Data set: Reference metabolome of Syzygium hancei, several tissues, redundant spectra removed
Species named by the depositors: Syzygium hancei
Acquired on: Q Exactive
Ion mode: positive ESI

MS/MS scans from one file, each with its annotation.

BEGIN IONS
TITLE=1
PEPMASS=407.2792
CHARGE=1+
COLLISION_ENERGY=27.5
53.039 3 C4H5+
55.055 9 C4H7+
67.055 6 C5H7+
69.071 7 C5H9+
79.055 5 C6H7+
81.071 4 C6H9+
83.013 9 C4H3O2+
83.086 4 C6H11+
91.055 3 C7H7+
93.071 4 C7H9+
95.086 3 C7H11+
105.070 3 C8H9+
107.050 3 C7H7O+
107.086 3 C8H11+
129.018 4 C5H5O4+
135.044 8 C8H7O2+
153.055 6 C8H9O3+
181.050 16 C9H9O4+
195.065 15 C10H11O4+
199.060 38 C9H11O5+
209.081 8 C11H13O4+
223.096 7 C12H15O4+
237.112 6 C13H17O4+
251.128 4 C14H19O4+
265.143 3 C15H21O4+
377.269 3 C23H37O4+ (CH2O lost)
389.269 7 C24H37O4+ (H2O lost)
407.279 100 precursor
END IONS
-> The ion is C24H39O5+. (p = 0.98)

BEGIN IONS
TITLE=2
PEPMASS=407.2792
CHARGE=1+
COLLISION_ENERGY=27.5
55.055 3
57.071 9 C4H9+
67.055 5 C5H7+
69.071 5 C5H9+
71.086 7 C5H11+
81.071 8 C6H9+
83.086 4 C6H11+
85.102 3
93.070 2
95.086 9 C7H11+
97.102 3
107.086 2
109.102 6 C8H13+
119.086 2
121.102 2
123.117 3
127.039 10 C6H7O3+
133.101 2
153.018 100 C7H5O4+
169.050 3
239.237 6 C16H31O+
281.249 2
363.160 3
377.176 4
378.181 3
391.193 3
392.197 5
407.279 4 precursor
END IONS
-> Likely formula C24H38O5 ([M+H]+, ion C24H39O5+). (p = 0.93).
Candidates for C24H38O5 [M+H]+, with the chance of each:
2,5,7-trihydroxy-2-pentadecyl-3H-chromen-4-one, CCCCCCCCCCCCCCCC1(O)CC(=O)c2c(O)cc(O)cc2O1 0.18
CCCCCCCCCCCCCCCC(=O)CC(=O)c1c(O)cc(O)cc1O (in silico) 0.06
not listed 0.76

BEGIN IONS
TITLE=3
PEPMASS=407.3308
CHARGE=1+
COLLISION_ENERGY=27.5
67.055 19 C5H7+
79.055 15 C6H7+
81.071 43 C6H9+
93.070 34 C7H9+
95.086 55 C7H11+
105.070 46 C8H9+
107.086 51 C8H11+
109.102 38 C8H13+
119.086 59 C9H11+
121.101 38 C9H13+
123.117 15 C9H15+
131.086 29 C10H11+
133.101 34 C10H13+
135.117 16 C10H15+
143.085 25 C11H11+
145.101 54 C11H13+
147.117 17 C11H15+
157.101 16 C12H13+
159.117 29 C12H15+
173.133 31 C13H17+
175.148 19 C13H19+
187.148 78 C14H19+
189.164 16 C14H21+
201.164 19 C15H21+
213.164 31 C16H21+
215.179 26 C16H23+
389.320 18 C29H41+ (H2O lost)
407.331 100 precursor
END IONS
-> The ion is C29H43O+. (p = 0.95)

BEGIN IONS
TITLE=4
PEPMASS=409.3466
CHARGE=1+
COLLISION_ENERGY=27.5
67.055 12 C5H7+
69.071 14 C5H9+
81.071 33 C6H9+
93.070 25 C7H9+
95.086 36 C7H11+
105.070 20 C8H9+
107.086 40 C8H11+
109.102 17 C8H13+
119.086 25 C9H11+
121.101 24 C9H13+
133.101 18 C10H13+
135.117 15 C10H15+
145.101 16 C11H13+
147.117 20 C11H15+
149.133 32 C11H17+
163.148 35 C12H19+
175.149 11 C13H19+
177.164 12 C13H21+
187.149 13 C14H19+
189.164 12 C14H21+
203.179 14 C15H23+
215.179 13 C16H23+
229.195 11 C17H25+
255.211 18 C19H27+
269.227 11 C20H29+
285.222 14 C20H29O+
391.335 13
409.347 100 precursor
END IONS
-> The ion is C29H45O+. (p = 1.00)

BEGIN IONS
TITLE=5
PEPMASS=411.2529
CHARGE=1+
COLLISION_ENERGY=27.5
55.055 7 C4H7+
67.055 19 C5H7+
69.071 3 C5H9+
79.055 6 C6H7+
81.071 15 C6H9+
91.055 4 C7H7+
93.071 5 C7H9+
95.086 10 C7H11+
105.071 6 C8H9+
107.086 2 C8H11+
109.102 2 C8H13+
119.086 3 C9H11+
167.071 3 C9H11O3+
181.050 29 C9H9O4+
191.071 4 C11H11O3+
207.066 5 C11H11O4+
219.066 2 C12H11O4+
220.073 16 C12H12O4+•
233.081 48 C13H13O4+
247.097 3 C14H15O4+
259.097 7 C15H15O4+
261.113 2 C15H17O4+
273.114 3
303.159 2 C18H23O4+
329.175 2 C20H25O4+ (C6H10 lost)
341.174 2
355.190 3 C22H27O4+ (C4H8 lost)
411.253 100 precursor
END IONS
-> Likely formula C26H34O4 ([M+H]+, ion C26H35O4+). (p = 0.95).
Candidates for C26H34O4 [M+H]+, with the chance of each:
CCC=CCC=CCC=CCCCCCc1cc(=O)c2c(O)c(C)c(O)c(C)c2o1 (in silico) 0.15
not listed 0.85

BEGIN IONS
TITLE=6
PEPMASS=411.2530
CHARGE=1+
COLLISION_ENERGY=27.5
55.055 11 C4H7+
67.055 22 C5H7+
79.055 23 C6H7+
81.071 22 C6H9+
91.055 47 C7H7+
93.070 20 C7H9+
95.086 13 C7H11+
105.070 60 C8H9+
107.086 15 C8H11+
117.070 18 C9H9+
119.086 33 C9H11+
131.086 30 C10H11+
133.101 24 C10H13+
143.086 8 C11H11+
145.101 27 C11H13+
147.117 16 C11H15+
155.070 29 C8H11O3+
157.101 12 C12H13+
159.117 24 C12H15+
161.133 9 C12H17+
167.070 38 C9H11O3+
173.133 14 C13H17+
181.050 100 C9H9O4+
215.180 8 C16H23+
239.180 12 C18H23+
257.190 47 C18H25O+
393.244 13 C26H33O3+ (H2O lost)
411.253 88 precursor
END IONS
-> The ion is C26H35O4+. (p = 0.99)

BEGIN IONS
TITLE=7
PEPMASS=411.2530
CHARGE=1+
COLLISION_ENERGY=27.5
55.055 7 C4H7+
67.055 22 C5H7+
69.071 4 C5H9+
79.055 9 C6H7+
81.071 18 C6H9+
91.055 5 C7H7+
93.071 8 C7H9+
95.086 12 C7H11+
105.070 8 C8H9+
107.086 4 C8H11+
109.102 5 C8H13+
119.086 3 C9H11+
121.101 3 C9H13+
122.097 3
133.102 3 C10H13+
167.070 4 C9H11O3+
181.050 35 C9H9O4+
191.070 3 C11H11O3+
207.065 5 C11H11O4+
219.065 3 C12H11O4+
220.073 19 C12H12O4+•
233.081 61 C13H13O4+
234.087 4
247.097 4 C14H15O4+
259.097 7 C15H15O4+
261.113 4 C15H17O4+
355.191 4 C22H27O4+ (C4H8 lost)
411.253 100 precursor
END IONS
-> Likely formula C26H34O4 ([M+H]+, ion C26H35O4+). Class: Benzopyrans. (p = 0.95).
Candidates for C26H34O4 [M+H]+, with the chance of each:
CCC=CCC=CCC=CCCCCCc1cc(=O)c2c(O)c(C)c(O)c(C)c2o1 (in silico) 0.15
not listed 0.85

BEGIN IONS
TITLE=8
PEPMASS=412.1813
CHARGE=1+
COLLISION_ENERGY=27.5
53.039 3
55.055 12 C4H7+
57.034 2
61.029 2
69.034 14 C4H5O+
71.050 2
73.029 2
73.066 100 C4H9O+
81.034 10 C5H5O+
83.050 12 C5H7O+
85.029 30 C4H5O2+
91.039 1
91.076 2
97.029 46 C5H5O2+
99.045 4
101.060 10 C5H9O2+
109.029 10 C6H5O2+
119.071 18 C5H11O3+
127.039 35 C6H7O3+
133.050 6 C5H9O4+
145.050 27 C6H9O4+
163.060 4
199.097 14 C10H15O4+
227.091 2
235.118 4
245.102 19 C11H17O6+
263.113 5 C11H19O7+
END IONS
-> Likely formula C16H26O11 ([M+NH4]+, ion C16H30NO11+). (p = 0.96)

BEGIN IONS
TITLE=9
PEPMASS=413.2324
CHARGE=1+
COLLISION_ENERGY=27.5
67.055 9 C5H7+
69.071 4 C5H9+
79.055 15 C6H7+
81.071 12 C6H9+
91.055 13 C7H7+
93.070 17 C7H9+
95.086 8 C7H11+
105.070 16 C8H9+
107.086 11 C8H11+
119.086 9 C9H11+
121.101 8 C9H13+
131.086 8 C10H11+
133.101 13 C10H13+
135.117 8 C10H15+
137.060 4 C8H9O2+
141.055 9 C7H9O3+
145.101 7 C11H13+
147.117 7 C11H15+
155.071 6 C8H11O3+
159.117 5 C12H15+
167.034 100 C8H7O4+
167.071 10 C9H11O3+
181.050 7 C9H9O4+
213.164 7 C16H21+
219.065 4 C12H11O4+
259.207 4
395.221 37 C25H31O4+ (H2O lost)
413.229 6 precursor
END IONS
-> The ion is C25H33O5+. (p = 0.99)

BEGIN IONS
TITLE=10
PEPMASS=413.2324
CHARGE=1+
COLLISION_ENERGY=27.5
55.055 9 C4H7+
67.055 19 C5H7+
69.071 9 C5H9+
79.055 20 C6H7+
81.071 33 C6H9+
91.055 21 C7H7+
93.070 28 C7H9+
95.086 35 C7H11+
105.070 22 C8H9+
107.086 22 C8H11+
109.101 13 C8H13+
119.086 20 C9H11+
121.101 20 C9H13+
123.117 7 C9H15+
131.086 9 C10H11+
133.101 19 C10H13+
135.117 12 C10H15+
141.055 10 C7H9O3+
145.101 10 C11H13+
147.117 13 C11H15+
161.133 11 C12H17+
163.149 8 C12H19+
167.034 100 C8H7O4+
189.164 8 C14H21+
191.034 14 C10H7O4+
203.179 9 C15H23+
213.163 10 C16H21+
395.221 40
END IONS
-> The ion is C25H33O5+. (p = 0.99)

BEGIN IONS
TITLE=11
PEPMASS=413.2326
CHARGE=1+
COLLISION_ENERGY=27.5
55.055 25 C4H7+
67.055 67 C5H7+
69.034 31 C4H5O+
69.071 17 C5H9+
79.055 60 C6H7+
81.034 30 C5H5O+
81.071 75 C6H9+
83.050 21 C5H7O+
91.055 69 C7H7+
93.070 62 C7H9+
95.050 28 C6H7O+
95.086 38 C7H11+
105.070 54 C8H9+
107.086 32 C8H11+
117.070 27 C9H9+
119.086 39 C9H11+
121.065 17 C8H9O+
131.086 38 C10H11+
133.101 22 C10H13+
141.055 30 C7H9O3+
143.086 19 C11H11+
145.101 30 C11H13+
153.055 38 C8H9O3+
159.117 17 C12H15+
167.034 65 C8H7O4+
273.185 34 C18H25O2+
395.223 74 C25H31O4+ (H2O lost)
413.231 100 precursor
END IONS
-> The ion is C25H33O5+. (p = 0.98)

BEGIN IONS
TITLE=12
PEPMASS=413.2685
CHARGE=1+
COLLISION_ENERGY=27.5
67.055 26 C5H7+
79.055 37 C6H7+
81.071 26 C6H9+
91.055 23 C7H7+
93.071 56 C7H9+
95.086 18 C7H11+
105.070 17 C8H9+
107.086 31 C8H11+
109.101 9 C8H13+
119.086 14 C9H11+
121.102 25 C9H13+
133.101 15 C10H13+
135.117 26 C10H15+
147.117 11 C11H15+
149.133 15 C11H17+
155.070 16 C8H11O3+
159.117 8 C12H15+
161.132 13 C12H17+
163.148 8 C12H19+
167.070 28 C9H11O3+
175.149 7 C13H19+
181.050 100 C9H9O4+
193.086 8 C11H13O3+
215.179 9 C16H23+
241.195 14 C18H25+
259.206 64 C18H27O+
395.258 10 C26H35O3+ (H2O lost)
413.268 30 precursor
END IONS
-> The ion is C26H37O4+. (p = 1.00)

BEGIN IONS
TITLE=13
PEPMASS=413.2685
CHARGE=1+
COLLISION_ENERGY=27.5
67.055 25 C5H7+
79.055 43 C6H7+
81.071 33 C6H9+
91.055 22 C7H7+
93.070 62 C7H9+
95.086 17 C7H11+
105.070 22 C8H9+
107.086 33 C8H11+
109.102 7 C8H13+
119.086 15 C9H11+
121.102 25 C9H13+
131.085 7 C10H11+
133.101 20 C10H13+
135.117 30 C10H15+
145.101 8 C11H13+
147.117 12 C11H15+
149.133 21 C11H17+
155.070 16 C8H11O3+
159.117 8 C12H15+
161.132 11 C12H17+
167.070 31 C9H11O3+
175.148 9 C13H19+
181.050 100 C9H9O4+
193.086 7 C11H13O3+
215.179 8 C16H23+
241.195 13 C18H25+
259.206 63 C18H27O+
413.269 29 precursor
END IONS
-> Likely formula C26H36O4 ([M+H]+, ion C26H37O4+). (p = 0.78)

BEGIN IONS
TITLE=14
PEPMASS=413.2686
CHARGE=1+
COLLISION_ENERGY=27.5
67.055 16 C5H7+
79.055 25 C6H7+
81.071 24 C6H9+
91.055 21 C7H7+
93.071 33 C7H9+
95.086 18 C7H11+
105.070 39 C8H9+
107.086 23 C8H11+
117.070 9 C9H9+
119.086 12 C9H11+
121.102 19 C9H13+
131.086 11 C10H11+
133.101 48 C10H13+
135.117 23 C10H15+
147.117 14 C11H15+
149.133 19 C11H17+
151.076 14 C9H11O2+
155.070 16 C8H11O3+
159.117 25 C12H15+
161.132 8 C12H17+
167.070 54 C9H11O3+
173.133 15 C13H17+
181.050 100 C9H9O4+
183.066 13 C9H11O4+
193.086 9 C11H13O3+
241.195 13 C18H25+
259.206 48 C18H27O+
413.269 78 precursor
END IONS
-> The ion is C26H37O4+. (p = 1.00)

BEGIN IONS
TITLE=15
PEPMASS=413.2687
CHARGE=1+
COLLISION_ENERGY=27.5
67.055 22 C5H7+
79.055 36 C6H7+
81.071 28 C6H9+
91.055 26 C7H7+
93.071 52 C7H9+
95.086 23 C7H11+
105.070 28 C8H9+
107.086 32 C8H11+
117.070 9 C9H9+
119.086 17 C9H11+
121.102 22 C9H13+
131.086 9 C10H11+
133.101 35 C10H13+
135.117 24 C10H15+
147.117 17 C11H15+
149.133 21 C11H17+
151.076 9 C9H11O2+
155.071 15 C8H11O3+
159.117 17 C12H15+
161.133 12 C12H17+
167.071 39 C9H11O3+
181.050 100 C9H9O4+
183.066 10 C9H11O4+
193.087 8 C11H13O3+
215.180 11 C16H23+
241.195 12 C18H25+
259.206 53 C18H27O+
413.269 50 precursor
END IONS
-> Likely formula C26H36O4 ([M+H]+, ion C26H37O4+). (p = 0.78)

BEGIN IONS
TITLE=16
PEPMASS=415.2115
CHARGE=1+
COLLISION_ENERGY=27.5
67.055 50 C5H7+
79.055 63 C6H7+
81.071 60 C6H9+
91.055 100 C7H7+
93.071 62 C7H9+
95.050 80 C6H7O+
95.086 35 C7H11+
105.070 66 C8H9+
107.086 34 C8H11+
109.065 22 C7H9O+
117.070 45 C9H9+
119.086 50 C9H11+
121.065 46 C8H9O+
121.101 23 C9H13+
129.070 39 C10H9+
131.086 61 C10H11+
133.101 27 C10H13+
135.081 27 C9H11O+
143.086 46 C11H11+
145.102 46 C11H13+
147.080 20 C10H11O+
153.055 52 C8H9O3+
155.085 22 C12H11+
157.101 28 C12H13+
181.049 45 C9H9O4+
185.133 29 C14H17+
397.202 36 C24H29O5+ (H2O lost)
415.208 27 precursor
END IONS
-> The ion is C24H31O6+. (p = 1.00)

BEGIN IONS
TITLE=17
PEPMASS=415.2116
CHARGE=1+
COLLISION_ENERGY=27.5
55.055 28 C4H7+
67.055 66 C5H7+
69.071 21 C5H9+
79.055 100 C6H7+
81.071 83 C6H9+
91.055 58 C7H7+
93.071 93 C7H9+
95.050 19 C6H7O+
95.086 58 C7H11+
105.070 51 C8H9+
107.086 54 C8H11+
109.102 26 C8H13+
117.070 20 C9H9+
119.086 56 C9H11+
121.102 55 C9H13+
131.086 34 C10H11+
133.102 26 C10H13+
135.117 35 C10H15+
145.102 21 C11H13+
153.019 48 C7H5O4+
155.070 30 C8H11O3+
181.050 19 C9H9O4+
187.148 24 C14H19+
193.050 50 C10H9O4+
195.029 19 C9H7O5+
205.050 26 C11H9O4+
355.190 23 C22H27O4+ (C2H4O2 lost)
397.194 24
END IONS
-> The ion is C24H31O6+. (p = 0.95)

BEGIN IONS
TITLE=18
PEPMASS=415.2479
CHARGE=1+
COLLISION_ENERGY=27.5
55.055 4
67.055 7 C5H7+
69.071 1
79.055 9 C6H7+
81.071 6 C6H9+
83.013 2
83.050 2
91.055 5 C7H7+
93.071 9 C7H9+
95.086 5 C7H11+
105.070 3
107.086 2
109.102 2
119.086 3
121.101 6 C9H13+
131.086 2
133.102 2
135.117 2
141.055 10 C7H9O3+
149.132 1
153.055 2
159.117 1
167.034 100 C8H7O4+
173.132 1
183.065 2
215.179 2
219.066 2
397.237 9 C25H33O4+ (H2O lost)
END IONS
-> The ion is C25H35O5+. (p = 0.99)

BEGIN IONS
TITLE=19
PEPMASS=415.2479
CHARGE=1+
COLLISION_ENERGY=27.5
55.055 20 C4H7+
67.055 59 C5H7+
69.071 22 C5H9+
79.055 60 C6H7+
81.071 61 C6H9+
91.055 83 C7H7+
93.070 73 C7H9+
95.050 73 C6H7O+
95.086 58 C7H11+
105.070 100 C8H9+
107.086 40 C8H11+
109.102 20 C8H13+
117.070 19 C9H9+
119.086 68 C9H11+
121.101 26 C9H13+
131.086 54 C10H11+
133.101 58 C10H13+
141.055 50 C7H9O3+
145.101 43 C11H13+
147.117 31 C11H15+
153.055 47 C8H9O3+
157.101 21 C12H13+
159.118 25 C12H15+
167.034 89 C8H7O4+
199.149 21 C15H19+
257.190 28 C18H25O+
275.201 54 C18H27O2+
397.238 22 C25H33O4+ (H2O lost)
END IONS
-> The ion is C25H35O5+. (p = 1.00)

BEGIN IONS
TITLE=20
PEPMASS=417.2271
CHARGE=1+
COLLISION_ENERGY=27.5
67.055 46 C5H7+
79.055 69 C6H7+
81.071 74 C6H9+
91.055 64 C7H7+
93.070 48 C7H9+
95.086 27 C7H11+
97.065 23 C6H9O+
105.070 43 C8H9+
107.049 30 C7H7O+
107.086 24 C8H11+
115.055 22 C9H7+
117.070 32 C9H9+
119.086 45 C9H11+
131.086 34 C10H11+
143.086 32 C11H11+
145.101 27 C11H13+
153.055 46 C8H9O3+
155.070 39 C8H11O3+
167.070 57 C9H11O3+
175.075 61 C11H11O2+
175.112 23 C12H15O+
181.050 71 C9H9O4+
181.086 28 C10H13O3+
193.086 27 C11H13O3+
203.107 100 C13H15O2+
329.138 23 C19H21O5+ (C5H12O lost)
399.216 30
417.227 54 precursor
END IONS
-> The ion is C24H33O6+. (p = 1.00)

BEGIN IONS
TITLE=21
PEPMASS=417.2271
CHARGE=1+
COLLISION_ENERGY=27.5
55.055 25 C4H7+
67.055 67 C5H7+
79.055 77 C6H7+
81.071 100 C6H9+
91.055 72 C7H7+
93.071 70 C7H9+
95.050 24 C6H7O+
95.086 48 C7H11+
105.070 54 C8H9+
107.086 32 C8H11+
117.070 24 C9H9+
119.086 37 C9H11+
121.101 25 C9H13+
127.039 34 C6H7O3+
131.086 40 C10H11+
133.101 22 C10H13+
139.039 54 C7H7O3+
145.101 28 C11H13+
147.117 24 C11H15+
153.018 82 C7H5O4+
153.054 23 C8H9O3+
167.071 29 C9H11O3+
181.049 26 C9H9O4+
273.185 31 C18H25O2+
355.190 29
381.205 58
399.218 70 C24H31O5+ (H2O lost)
417.227 51 precursor
END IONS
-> The ion is C24H33O6+. (p = 1.00)

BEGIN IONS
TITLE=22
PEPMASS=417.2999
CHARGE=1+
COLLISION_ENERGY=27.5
55.055 11 C4H7+
57.071 10 C4H9+
67.055 20 C5H7+
69.071 12 C5H9+
79.055 9 C6H7+
81.071 26 C6H9+
83.086 8 C6H11+
85.065 5 C5H9O+
91.055 6 C7H7+
93.070 8 C7H9+
95.086 19 C7H11+
105.071 5 C8H9+
107.086 7 C8H11+
109.102 10 C8H13+
119.086 7 C9H11+
121.102 5 C9H13+
123.117 6 C9H15+
133.101 4 C10H13+
137.060 5 C8H9O2+
139.075 12 C8H11O2+
151.075 9 C9H11O2+
155.070 10 C8H11O3+
167.071 29 C9H11O3+
181.050 100 C9H9O4+
193.086 5 C11H13O3+
209.081 5 C11H13O4+
263.238 5 C18H31O+
417.295 11
END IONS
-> The ion is C26H41O4+. (p = 0.99)
